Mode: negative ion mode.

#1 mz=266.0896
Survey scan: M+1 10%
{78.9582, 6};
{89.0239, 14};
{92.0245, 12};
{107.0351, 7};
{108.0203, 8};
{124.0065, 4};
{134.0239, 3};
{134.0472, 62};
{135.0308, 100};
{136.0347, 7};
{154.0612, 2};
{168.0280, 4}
Fragment formulas: 135.0308 C5H3N4O-, 108.0203 C4H2N3O-, 92.0245 C4H2N3-. Tentative: Adenosine (C10H13N5O4, [M-H]-), Nc1ncnc2c1ncn2C1OC(CO)C(O)C1O, or a close isomer. Compound class: Nucleosides, nucleotides, and analogues > Purine nucleosides. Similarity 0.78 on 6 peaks. Elutes at 0.6 min.

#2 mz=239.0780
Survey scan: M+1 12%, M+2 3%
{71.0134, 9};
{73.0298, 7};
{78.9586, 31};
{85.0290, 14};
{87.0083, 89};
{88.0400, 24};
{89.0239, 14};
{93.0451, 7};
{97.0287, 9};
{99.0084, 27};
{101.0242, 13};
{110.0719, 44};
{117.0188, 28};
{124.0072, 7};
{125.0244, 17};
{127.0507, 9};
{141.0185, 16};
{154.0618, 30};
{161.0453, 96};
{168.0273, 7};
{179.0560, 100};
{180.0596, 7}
Ion formula C8H15O8-; adduct and structure open. Likely class: Organooxygen compounds. Confidence 0.99. Elutes at 0.5 min.

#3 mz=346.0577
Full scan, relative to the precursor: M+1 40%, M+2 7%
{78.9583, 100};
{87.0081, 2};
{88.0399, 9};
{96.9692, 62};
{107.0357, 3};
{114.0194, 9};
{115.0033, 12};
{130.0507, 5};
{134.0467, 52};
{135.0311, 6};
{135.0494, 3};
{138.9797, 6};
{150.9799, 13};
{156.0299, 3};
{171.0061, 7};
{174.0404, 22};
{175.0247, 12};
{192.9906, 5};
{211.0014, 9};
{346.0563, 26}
Tentative: 2'-Deoxyguanosine 5'-monophosphate (C10H14N5O7P, [M-H]-), Nc1nc(=O)c2ncn(C3CC(O)C(COP(=O)(O)O)O3)c2[nH]1, or a close isomer. Ambiguous: adenosine 5'-monophosphate (Nc1ncnc2c1ncn2C1OC(COP(=O)(O)O)C(O)C1O) fits too. Class: Nucleosides, nucleotides, and analogues / Purine nucleotides. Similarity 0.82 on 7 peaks. Elutes at 0.4 min.

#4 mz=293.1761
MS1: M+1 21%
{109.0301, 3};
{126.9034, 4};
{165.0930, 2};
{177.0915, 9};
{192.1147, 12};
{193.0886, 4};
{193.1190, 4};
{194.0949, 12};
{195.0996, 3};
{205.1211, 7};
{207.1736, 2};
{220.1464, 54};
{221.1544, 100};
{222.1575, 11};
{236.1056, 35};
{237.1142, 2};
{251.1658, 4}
Assigned ions: 221.1544 C14H21O2-, 177.0915 C11H13O2-. Level 3: C17H26O4 | [M-H]- | 3-(3,5-Di-tert-butyl-1-hydroxy-4-oxocyclohexa-2,5-dien-1-yl)propanoic acid or isomer | CC(C)(C)C1=CC(O)(CCC(=O)O)C=C(C(C)(C)C)C1=O. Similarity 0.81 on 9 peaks. Elutes at 1.6 min.

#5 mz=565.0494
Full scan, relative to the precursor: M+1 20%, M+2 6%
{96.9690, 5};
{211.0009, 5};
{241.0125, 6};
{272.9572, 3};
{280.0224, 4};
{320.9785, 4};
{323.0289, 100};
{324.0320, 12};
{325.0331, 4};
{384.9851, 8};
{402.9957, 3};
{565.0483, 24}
Neutral formula C15H24N2O17P2 ([M-H]-); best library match Uridine diphosphate glucose, SMILES O=c1ccn(C2OC(COP(=O)(O)OP(=O)(O)OC3OC(CO)C(O)C(O)C3O)C(O)C2O)c(=O)[nH]1. A positional isomer or stereoisomer could give the same spectrum. Belongs to Pyrimidine nucleotides. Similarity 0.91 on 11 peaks. Elutes at 0.4 min.
